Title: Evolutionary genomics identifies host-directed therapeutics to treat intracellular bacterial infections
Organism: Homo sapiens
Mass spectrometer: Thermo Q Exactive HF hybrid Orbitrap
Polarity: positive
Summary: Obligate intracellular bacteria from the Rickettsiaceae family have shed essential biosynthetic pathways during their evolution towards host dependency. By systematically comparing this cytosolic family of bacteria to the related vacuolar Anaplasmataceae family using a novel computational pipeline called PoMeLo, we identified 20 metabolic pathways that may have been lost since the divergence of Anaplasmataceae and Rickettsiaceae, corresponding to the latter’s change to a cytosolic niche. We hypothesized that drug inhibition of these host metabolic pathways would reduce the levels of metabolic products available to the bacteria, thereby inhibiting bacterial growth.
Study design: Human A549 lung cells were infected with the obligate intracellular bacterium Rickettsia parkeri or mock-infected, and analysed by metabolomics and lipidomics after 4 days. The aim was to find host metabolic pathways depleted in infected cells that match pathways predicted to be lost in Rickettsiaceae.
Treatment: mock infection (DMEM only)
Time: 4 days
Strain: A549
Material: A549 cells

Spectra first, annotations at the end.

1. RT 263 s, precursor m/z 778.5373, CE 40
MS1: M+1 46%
60.082(60) [C3H10N+]|71.074(33)|86.097(280) [C5H12N+]|98.985(23)|104.107(21)|
125.000(185) [C2H6O4P+]|184.074(999) [C5H15NO4P+]
2. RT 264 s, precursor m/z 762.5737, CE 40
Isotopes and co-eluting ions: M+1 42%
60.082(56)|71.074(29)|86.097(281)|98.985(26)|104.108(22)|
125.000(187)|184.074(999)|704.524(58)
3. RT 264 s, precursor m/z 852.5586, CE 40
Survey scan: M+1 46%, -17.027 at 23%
67.055(198) [C5H7+]|69.071(270) [C5H9+]|79.055(88) [C6H7+]|81.071(225) [C6H9+]|83.086(158) [C6H11+]|
93.071(101) [C7H9+]|95.086(215) [C7H11+]|97.102(100) [C7H13+]|184.074(126)|575.504(999)
4. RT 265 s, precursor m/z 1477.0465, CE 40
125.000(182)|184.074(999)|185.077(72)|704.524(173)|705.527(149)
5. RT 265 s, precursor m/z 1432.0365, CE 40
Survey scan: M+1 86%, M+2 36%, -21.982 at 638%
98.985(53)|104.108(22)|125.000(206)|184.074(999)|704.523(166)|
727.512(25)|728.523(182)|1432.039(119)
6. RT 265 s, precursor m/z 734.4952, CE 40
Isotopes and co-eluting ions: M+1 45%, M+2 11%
55.055(140) [C4H7+]|57.071(248) [C4H9+]|67.055(178) [C5H7+]|69.071(200) [C5H9+]|71.086(151) [C5H11+]|
81.071(219) [C6H9+]|83.086(131) [C6H11+]|95.086(201) [C7H11+]|184.074(352)|549.489(999)
7. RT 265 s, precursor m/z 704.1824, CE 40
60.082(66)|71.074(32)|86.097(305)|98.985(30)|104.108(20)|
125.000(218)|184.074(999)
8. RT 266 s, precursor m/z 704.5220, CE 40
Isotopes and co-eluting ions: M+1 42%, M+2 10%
60.082(78) [C3H10N+]|71.074(37)|86.097(375) [C5H12N+]|98.985(35)|104.108(25)|
125.000(241) [C2H6O4P+]|184.074(999) [C5H15NO4P+]
9. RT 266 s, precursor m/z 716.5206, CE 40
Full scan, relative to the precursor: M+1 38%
60.082(56) [C3H10N+]|71.074(27)|86.097(276) [C5H12N+]|98.985(26)|125.000(195) [C2H6O4P+]|
184.074(999) [C5H15NO4P+]|716.525(23) [C39H75NO8P+ precursor]
10. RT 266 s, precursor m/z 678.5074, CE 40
60.082(55) [C3H10N+]|71.074(24)|86.097(256) [C5H12N+]|87.100(30)|98.985(25)|
104.108(22)|125.000(199) [C2H6O4P+]|184.074(999) [C5H15NO4P+]|185.077(109)
11. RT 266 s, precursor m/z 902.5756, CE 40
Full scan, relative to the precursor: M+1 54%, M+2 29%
67.055(225) [C5H7+]|69.071(148) [C5H9+]|79.055(158) [C6H7+]|81.071(212) [C6H9+]|83.086(120) [C6H11+]|
91.055(193) [C7H7+]|93.071(143) [C7H9+]|95.086(222) [C7H11+]|339.289(175)|625.520(999) [C34H74O7P+]
12. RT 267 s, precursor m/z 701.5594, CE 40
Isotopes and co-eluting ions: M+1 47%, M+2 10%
60.082(61) [C3H10N+]|71.074(24)|86.097(273) [C5H12N+]|98.985(26)|104.108(24)|
125.000(183) [C2H6O4P+]|184.074(999) [C5H15NO4P+]
13. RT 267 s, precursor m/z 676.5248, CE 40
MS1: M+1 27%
60.082(66) [C3H10N+]|71.074(26)|86.097(268) [C5H12N+]|98.985(26)|125.000(194) [C2H6O4P+]|
184.074(999) [C5H15NO4P+]|301.799(21)|676.532(25) [C37H75NO7P+ precursor]
14. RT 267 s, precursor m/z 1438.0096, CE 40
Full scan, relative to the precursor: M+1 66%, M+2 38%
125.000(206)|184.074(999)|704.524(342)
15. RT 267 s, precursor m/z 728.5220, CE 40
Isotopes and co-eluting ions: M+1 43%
60.082(62) [C3H10N+]|71.074(28)|86.097(300) [C5H12N+]|98.985(28)|125.000(205) [C2H6O4P+]|
184.074(999) [C5H15NO4P+]|728.524(22) [C40H75NO8P+ precursor]
16. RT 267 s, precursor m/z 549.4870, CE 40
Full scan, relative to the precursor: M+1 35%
55.055(247) [C4H7+]|57.071(391) [C4H9+]|67.055(322) [C5H7+]|69.071(327) [C5H9+]|71.086(230) [C5H11+]|
81.071(369) [C6H9+]|83.086(208) [C6H11+]|95.086(346) [C7H11+]|109.102(139) [C8H13+]|549.489(999) [C35H65O4+ precursor]
17. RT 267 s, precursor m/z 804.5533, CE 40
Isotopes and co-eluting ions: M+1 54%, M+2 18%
60.082(71) [C3H10N+]|71.074(40)|86.097(336) [C5H12N+]|98.985(36)|104.108(21)|
125.000(230) [C2H6O4P+]|184.074(999) [C5H15NO4P+]
18. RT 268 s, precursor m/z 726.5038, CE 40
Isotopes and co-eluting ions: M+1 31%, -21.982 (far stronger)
57.071(186) [C4H9+]|71.074(158)|86.097(875) [C5H12N+]|95.086(162) [C7H11+]|125.000(189)|
146.982(881) [C2H5NaO4P+]|184.074(999)|543.440(462)|667.432(409)|726.506(351) [C38H74NNaO8P+ precursor]
19. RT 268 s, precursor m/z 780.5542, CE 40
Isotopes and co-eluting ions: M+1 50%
60.082(58) [C3H10N+]|71.074(31)|86.097(280) [C5H12N+]|98.985(29)|125.000(183) [C2H6O4P+]|
184.074(999) [C5H15NO4P+]
20. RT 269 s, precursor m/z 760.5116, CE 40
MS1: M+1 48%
55.055(223) [C4H7+]|67.055(221) [C5H7+]|69.071(290) [C5H9+]|81.071(240) [C6H9+]|83.086(170) [C6H11+]|
93.071(113) [C7H9+]|95.086(221) [C7H11+]|97.102(95) [C7H13+]|184.074(219)|575.505(999)

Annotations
1 (778.5373): PC 36:6, C44H76NO8P, [M+H]+; phosphatidylcholine by its class-specific fragments.
2 (762.5737): Unassigned.
3 (852.5586): Fragments are those of a phosphatidylinositol. Mass fits PI 34:2, C43H79O13P, as [M+NH4]+. Sum composition; the individual chains are not resolved.
4 (1477.0465): Not annotated.
5 (1432.0365): No confident match or formula.
6 (734.4952): phosphatidylserine; PS 32:1; C38H72NO10P; [M+H]+.
7 (704.1824): Unassigned.
8 (704.5220): phosphatidylcholine; PC 30:1; C38H74NO8P; [M+H]+. Possibly an in-source product of 4.
9 (716.5206): Precursor ion composition C39H75NO8P+; no structure assigned.
10 (678.5074): The ion is C36H73NO8P+. Class: Glycerophospholipids.
11 (902.5756): Fragments are those of a phosphatidylinositol. Mass fits PI 38:5, C47H81O13P, as [M+NH4]+.
12 (701.5594): Fragments are those of a sphingomyelin. Mass fits SM 34:2;O2, C39H77N2O6P, as [M+H]+. Only the total of carbons and double bonds is known.
13 (676.5248): [M+H]+ of PC O-29:1, C37H74NO7P (rule-based lipid annotation).
14 (1438.0096): Unknown.
15 (728.5220): PC 32:3, C40H74NO8P, [M+H]+; phosphatidylcholine by its class-specific fragments. Only the total of carbons and double bonds is known.
16 (549.4870): Ion C35H65O4+, likely [M+H-H2O]+ of C35H66O5; structure open. Class: Glycerolipids.
17 (804.5533): phosphatidylcholine; PC 38:7; C46H78NO8P; [M+H]+.
18 (726.5038): The ion is C38H74NNaO8P+. Class: Glycerophospholipids. Estimated probability 0.93.
19 (780.5542): phosphatidylcholine; PC 36:5; C44H78NO8P; [M+H]+.
20 (760.5116): Fragments are those of a phosphatidylserine. Mass fits PS 34:2, C40H74NO10P, as [M+H]+.
